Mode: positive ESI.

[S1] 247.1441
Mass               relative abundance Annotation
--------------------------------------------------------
124.0870           62
124.1646           15
133.0759           30
145.0760           254                C9H9N2+ (C5H10O2 lost)
145.1012           18
159.0916           51                 C10H11N2+ (C4H8O2 lost)
184.1084           15
196.8666           13
201.1385           990                C13H17N2+ (CH2O2 lost)
247.1439           1000               precursor
Annotation: Composition C14H19N2O2+; not identified further. (p = 0.98). RT 4.2 min.

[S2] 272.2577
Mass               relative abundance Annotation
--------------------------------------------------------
86.0599            76                 C4H8NO+ (C12H26O lost)
100.0755           152                C5H10NO+ (C11H24O lost)
104.0706           13
109.1012           17
195.1378           65
237.1857           20
254.2474           1000               C16H32NO+ (H2O lost)
255.1587           36
272.2578           313                precursor
Annotation: C16H34NO2+; most likely C16H33NO2 as [M+H]+. No structure assigned. (p = 0.80). RT 4.5 min.
Structure candidates for C16H33NO2 [M+H]+, most likely first: 11% CCCCCCCCCCCCN1CCOC(O)C1 (in silico); 89% other

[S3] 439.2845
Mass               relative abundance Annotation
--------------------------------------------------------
135.0802           16
147.0798           13
148.0522           16
151.0753           168                C9H11O2+
163.0752           304                C10H11O2+
165.0910           26
177.0907           39
179.1064           272                C11H15O2+
189.0907           78                 C12H13O2+
207.1015           1000               C12H15O3+
233.1895           54                 C16H25O+
439.2828           188                precursor
Annotation: Formula C28H38O4 ([M+H]+), rings plus double bonds: 10. No structure assigned. RT 5.1 min.

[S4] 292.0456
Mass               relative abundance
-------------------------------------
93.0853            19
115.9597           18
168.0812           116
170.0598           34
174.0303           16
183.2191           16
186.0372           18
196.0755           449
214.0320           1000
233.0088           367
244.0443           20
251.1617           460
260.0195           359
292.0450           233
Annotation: Not annotated. RT 4.9 min.

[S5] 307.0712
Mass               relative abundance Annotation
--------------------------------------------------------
76.9070            10
154.0682           11
205.0760           131                C14H9N2+ (C3H2O4 lost)
213.0481           17
220.0629           16
229.0606           170
233.0709           133                C15H9N2O+ (C2H2O3 lost)
237.8478           11
261.0654           63                 C16H9N2O2+ (CH2O2 lost)
279.0760           1000               C16H11N2O3+ (CO lost)
305.0734           12
307.0703           832                precursor
Annotation: C17H11N2O4+; most likely C17H10N2O4 as [M+H]+. No structure assigned. (p = 0.85). RT 4.2 min.
Structure candidates for C17H10N2O4 [M+H]+, most likely first: 11% O=C(O)c1cc2c([nH]c3ccccc32)c(C(=O)c2ccco2)n1 (in silico); 6% 1-cyano-4-hydroxy-7-phenoxyisoquinoline-3-carboxylic acid, N#Cc1nc(C(=O)O)c(O)c2ccc(Oc3ccccc3)cc12; 5% O=C(O)c1cc(=O)c2ccc3c(ccc4c(=O)cc[nH]c43)c2[nH]1; 78% other

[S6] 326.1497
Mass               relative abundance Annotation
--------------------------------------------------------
76.0394            31
90.0549            42                 C3H8NO2+
167.0598           29
185.0706           381                C11H9N2O+ (C7H11NO2 lost)
212.0816           57                 C12H10N3O+ (C6H10O2 lost)
213.0655           315                C12H9N2O2+ (C6H11NO lost)
224.0823           24
262.1344           31
280.1438           1000               C17H18N3O+ (CH2O2 lost)
326.1494           346                precursor
Annotation: C18H20N3O3+; most likely C18H19N3O3 as [M+H]+. No structure assigned. (p = 1.00). RT 4.9 min.
Structure candidates for C18H19N3O3 [M+H]+, most likely first: 5% CCC(C)C(NC(=O)c1cc2c(cn1)[nH]c1ccccc12)C(=O)O; 4% CC(C)CC(NC(=O)c1nccc2c1[nH]c1ccccc12)C(=O)O (in silico); 3% CC(C)CC(NC(=O)c1cc2c(cn1)[nH]c1ccccc12)C(=O)O; 88% other

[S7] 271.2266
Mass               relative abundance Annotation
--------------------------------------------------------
75.9369            16
81.0700            203                C6H9+ (C10H22O3 lost)
83.0856            228                C6H11+ (C10H20O3 lost)
85.1012            160                C6H13+ (C10H18O3 lost)
95.0856            221                C7H11+ (C9H20O3 lost)
97.1012            264                C7H13+ (C9H18O3 lost)
109.1011           211                C8H13+ (C8H18O3 lost)
123.1163           154                C9H15+ (C7H16O3 lost)
136.1741           17
215.2005           83                 C13H27O2+ (C3H4O lost)
271.2262           1000               precursor
Annotation: Composition C16H31O3+; not identified further. (p = 0.99). RT 4.4 min.

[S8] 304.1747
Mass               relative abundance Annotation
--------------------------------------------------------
91.9137            14
113.0596           1000               C6H9O2+ (C8H17NO4 lost)
181.9332           12
243.0381           11
248.1394           234
Annotation: Composition C14H26NO6+; not identified further. Likely class: Carboxylic acids and derivatives. (p = 0.90). RT 4.2 min.

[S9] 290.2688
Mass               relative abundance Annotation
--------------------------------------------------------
85.1014            6
86.0601            17                 C4H8NO+
88.0756            72                 C4H10NO+
118.0861           32                 C5H12NO2+ (C11H24O lost)
122.0809           62                 C4H12NO3+ (C12H24 lost)
212.0710           17
215.0150           8
242.2477           397                C15H32NO+ (CH4O2 lost)
257.0141           80
272.0374           273
272.2576           17                 C16H34NO2+ (H2O lost)
275.0231           5
290.2684           1000               precursor
Annotation: Composition C16H36NO3+; not identified further. Likely class: Organonitrogen compounds. (p = 0.99). RT 4.5 min.
Structure candidates for C16H35NO3 [M+H]+, most likely first: 49% N,N-bis(2-hydroxyethyl)dodecan-1-amine oxide, CCCCCCCCCCCC[N+]([O-])(CCO)CCO; 51% other

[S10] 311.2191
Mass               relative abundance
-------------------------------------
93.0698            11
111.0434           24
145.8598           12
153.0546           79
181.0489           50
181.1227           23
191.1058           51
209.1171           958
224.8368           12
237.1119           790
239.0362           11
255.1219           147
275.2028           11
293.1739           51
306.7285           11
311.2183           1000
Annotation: No confident match or formula. RT 4.5 min.

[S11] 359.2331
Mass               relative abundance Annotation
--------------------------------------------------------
90.0550            89
91.0585            11
95.0853            12                 C7H11+
105.0701           33
130.0650           62                 C9H8N+ indolylmethyl (quinolinium)
132.0807           48                 C9H10N+ from *Cc1c[nH]c2ccccc12
144.0805           32                 C10H10N+
146.0600           194                C9H8NO+
149.0597           75
159.0917           379                C10H11N2+ tryptophan immonium
170.0604           30                 C11H8NO+ (C10H23NO2 lost)
187.0864           33                 C11H11N2O+ (C10H20O2 lost)
188.0705           1000               C11H10NO2+ from *C(Cc1c[nH]c2ccccc12)C(=O)O
205.0971           284                C11H13N2O2+ from *NC(Cc1c[nH]c2ccccc12)C(=O)O
295.1476           11
313.2261           53                 C20H29N2O+ (CH2O2 lost)
341.2884           15
Annotation: [M+H]+, C21H30N2O3, C(CCC)CCCCCC(=O)NC(Cc1c[nH]c2ccccc12)C(=O)O, C10:0 N-Acyl Tryptophan [level 2]. RT 5.0 min.

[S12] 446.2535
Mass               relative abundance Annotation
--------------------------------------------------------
85.0287            11
91.0541            12
107.0853           102                C8H11+
111.0438           16
119.0854           1000               C9H11+
129.0544           30
133.0647           14
135.0802           296                C9H11O+
147.0651           28
281.1378           25
415.2097           26
428.2138           15
Annotation: C25H36NO6+; most likely C25H32O6 as [M+NH4]+. No structure assigned. (p = 0.90). RT 4.9 min.
Structure candidates for C25H32O6 [M+NH4]+, most likely first: 13% Cc1ccc(C2OC(C(O)CO)C3OC(c4ccc(C)c(C)c4)OC(C)C3O2)cc1C; 9% Cc1ccc(C2OC3COC(c4ccc(C(C)C)cc4)OC3C(C(O)CO)O2)cc1C; 5% Cc1ccc(C2OCC3OC(c4ccc(C(C)C)cc4)OC(C(O)CO)C3O2)cc1C; 73% other

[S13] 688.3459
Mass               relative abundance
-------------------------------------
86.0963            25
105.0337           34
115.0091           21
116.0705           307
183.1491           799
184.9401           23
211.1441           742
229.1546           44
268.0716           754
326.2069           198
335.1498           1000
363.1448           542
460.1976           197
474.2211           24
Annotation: Unknown. RT 4.5 min.

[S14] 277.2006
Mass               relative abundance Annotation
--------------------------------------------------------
82.9787            48
87.0440            1000               C4H7O2+ (C10H22O3 lost)
95.1226            51
97.1007            62                 C7H13+ (C7H16O5 lost)
115.1116           425                C7H15O+ (C7H14O4 lost)
117.0907           258                C6H13O2+ (C8H16O3 lost)
127.1350           45
173.1542           109                C10H21O2+ (C4H8O3 lost)
226.2325           52
246.7398           49
Annotation: C14H29O5+; most likely C14H28O5 as [M+H]+. No structure assigned. (p = 0.98). RT 4.9 min.

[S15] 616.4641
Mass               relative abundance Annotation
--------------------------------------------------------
115.0753           178                C6H11O2+
117.0909           1000               C6H13O2+
175.1328           412                C9H19O3+
233.1755           189                C12H25O4+
273.7543           44
383.0895           44
Annotation: PPG (10), CC(O)COC(C)COC(C)COC(C)COC(C)COC(C)COC(C)COC(C)COC(C)COC(C)CO or a close isomer (C30H62O11, [M+NH4]+). (p = 0.93). RT 4.4 min.
Structure candidates for C30H62O11 [M+NH4]+, most likely first: 47% PPG (10), CC(O)COC(C)COC(C)COC(C)COC(C)COC(C)COC(C)COC(C)COC(C)COC(C)CO; 10% CC(O)COC(C)COC(C)COC(C)COC(C)COCC(C)OCC(C)OCC(C)OCC(C)OCC(C)O; 43% other

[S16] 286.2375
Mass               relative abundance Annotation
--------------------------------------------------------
81.0699            33
85.1013            46                 C6H13+
86.0965            1000               C5H12N+
95.0856            52                 C7H11+ (C9H21NO3 lost)
132.1018           782                C6H14NO2+ (C10H18O lost)
147.1164           15
155.1427           39
215.1791           19
233.1908           12
245.1283           16
251.2005           111                C16H27O2+ (H2O + NH3 lost)
269.2115           54                 C16H29O3+ (NH3 lost)
Annotation: Composition C16H32NO3+; not identified further. Likely class: Carboxylic acids and derivatives. (p = 1.00). RT 5.1 min.

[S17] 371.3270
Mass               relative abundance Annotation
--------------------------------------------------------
76.9271            38
81.0697            38                 C6H9+
84.0808            1000               C5H10N+
86.0964            60
102.8707           42
105.8576           40
129.1020           581                C6H13N2O+
130.0861           404                C6H12NO2+
147.1127           190                C6H15N2O2+
256.1032           42
283.2821           59
371.3280           684                precursor
Annotation: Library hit: C(CCCCCCCCCCCCC)C(=O)NC(CCCCN)C(=O)O; C21H42N2O3; [M+H]+. The spectrum does not place double bonds or branches. RT 4.9 min.

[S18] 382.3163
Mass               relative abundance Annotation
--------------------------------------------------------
91.9123            68
101.0962           85                 C6H13O+
115.1116           960                C7H15O+
117.0908           443                C6H13O2+
173.1532           1000               C10H21O2+
175.1327           65                 C9H19O3+
220.1289           49
251.1884           43
294.2780           779
311.3027           57
327.1993           41
365.2885           347                C19H41O6+ (NH3 lost)
365.3523           216
Annotation: C19H44NO6+; most likely C19H40O6 as [M+NH4]+. No structure assigned. Likely class: Organooxygen compounds. (p = 0.95). RT 4.8 min.
Structure candidates for C19H40O6 [M+NH4]+, most likely first: 47% 5,8,11,14-tetramethyl-4,7,10,13,16-pentaoxaicosan-2-ol, CCCCOCC(C)OCC(C)OCC(C)OCC(C)OCC(C)O; 11% CCCCOC(C)COC(C)COC(C)COC(C)COC(C)CO; 9% CC(C)COC(C)COC(C)COC(C)COC(C)COC(C)CO; 33% other

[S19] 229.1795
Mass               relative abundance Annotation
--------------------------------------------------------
81.0700            173                C6H9+ (C7H16O3 lost)
83.0857            54                 C6H11+ (C7H14O3 lost)
95.0855            1000               C7H11+ (C6H14O3 lost)
97.1013            10
109.1011           96                 C8H13+ (C5H12O3 lost)
116.0705           11
119.0852           13
130.0175           11
133.1014           15
151.1482           175                C11H19+ (C2H6O3 lost)
169.1587           212                C11H21O+ (C2H4O2 lost)
175.1484           35
181.0973           122
Annotation: C13H25O3+; most likely C13H24O3 as [M+H]+. No structure assigned. (p = 0.87). RT 5.0 min.
Structure candidates for C13H24O3 [M+H]+, most likely first: 9% 10-oxoundecyl acetate, CC(=O)CCCCCCCCCOC(C)=O; 4% 11-hydroxyundec-2-enyl acetate, CC(=O)OCC=CCCCCCCCCO; 87% other

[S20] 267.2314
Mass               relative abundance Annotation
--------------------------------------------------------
81.0700            577                C6H9+ (C11H22O2 lost)
83.0855            912                C6H11+ (C11H20O2 lost)
91.0540            229                C7H7+ (C10H24O2 lost)
93.0699            248                C7H9+ (C10H22O2 lost)
95.0854            743                C7H11+ (C10H20O2 lost)
97.1011            1000               C7H13+ (C10H18O2 lost)
105.0697           246                C8H9+ (C9H22O2 lost)
107.0853           275                C8H11+ (C9H20O2 lost)
109.1011           565                C8H13+ (C9H18O2 lost)
111.1166           607                C8H15+ (C9H16O2 lost)
119.0854           391                C9H11+ (C8H20O2 lost)
121.1010           349                C9H13+ (C8H18O2 lost)
123.1166           250                C9H15+ (C8H16O2 lost)
133.1009           514                C10H13+ (C7H18O2 lost)
135.1164           352                C10H15+ (C7H16O2 lost)
137.0959           201                C9H13O+ (C8H18O lost)
147.1166           545
149.1323           328                C11H17+ (C6H14O2 lost)
151.1115           237                C10H15O+ (C7H16O lost)
161.1324           446
165.1273           302                C11H17O+ (C6H14O lost)
167.1429           167                C11H19O+ (C6H12O lost)
175.1478           625
179.1426           293                C12H19O+ (C5H12O lost)
193.1581           296                C13H21O+ (C4H10O lost)
207.2100           222                C15H27+ (C2H4O2 lost)
231.2105           812                C17H27+ (2 H2O lost)
249.2213           556                C17H29O+ (H2O lost)
Annotation: Composition C17H31O2+; not identified further. (p = 1.00). RT 4.9 min.

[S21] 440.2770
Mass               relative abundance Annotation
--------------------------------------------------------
86.0965            237                C5H12N+
104.1069           883                C5H14NO+
116.0705           35
124.9997           74                 C2H6O4P+
184.0732           1000               C5H15NO4P+
198.1846           18
229.1547           36
243.2423           13
257.2108           53                 C15H29O3+ (C5H14NO4P lost)
422.2650           89                 C20H41NO6P+ (H2O lost)
440.2780           139                precursor
Annotation: [M+H]+ of LPC 12:0, C20H42NO7P (rule-based lipid annotation). RT 4.3 min.

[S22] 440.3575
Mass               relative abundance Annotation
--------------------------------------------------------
99.0803            18
101.0959           46                 C6H13O+
115.1117           661                C7H15O+
117.0909           434                C6H13O2+
120.0808           86
173.1536           1000               C10H21O2+
175.1328           86                 C9H19O3+
231.1966           41
233.1767           23
299.2581           32
355.7266           22
423.3305           116                C22H47O7+ (NH3 lost)
Annotation: C22H50NO7+; most likely C22H46O7 as [M+NH4]+. No structure assigned. Likely class: Organooxygen compounds. (p = 0.99). RT 5.0 min.
Structure candidates for C22H46O7 [M+NH4]+, most likely first: 42% CCCCOCC(C)OCC(C)OCC(C)OCC(C)OCC(C)OCC(C)O; 18% CCCCOC(C)COC(C)COC(C)COC(C)COC(C)COC(C)CO; 9% CC(C)COC(C)COC(C)COC(C)COC(C)COC(C)COC(C)CO; 31% other

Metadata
Organism: Bacillus cereus
Instrument: Q Exactive
Preparation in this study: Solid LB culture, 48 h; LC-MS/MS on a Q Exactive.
Run details: strain: AH187; medium: LB agar; genotype: cesD mutant; time: 48 h
Title: Baccereus
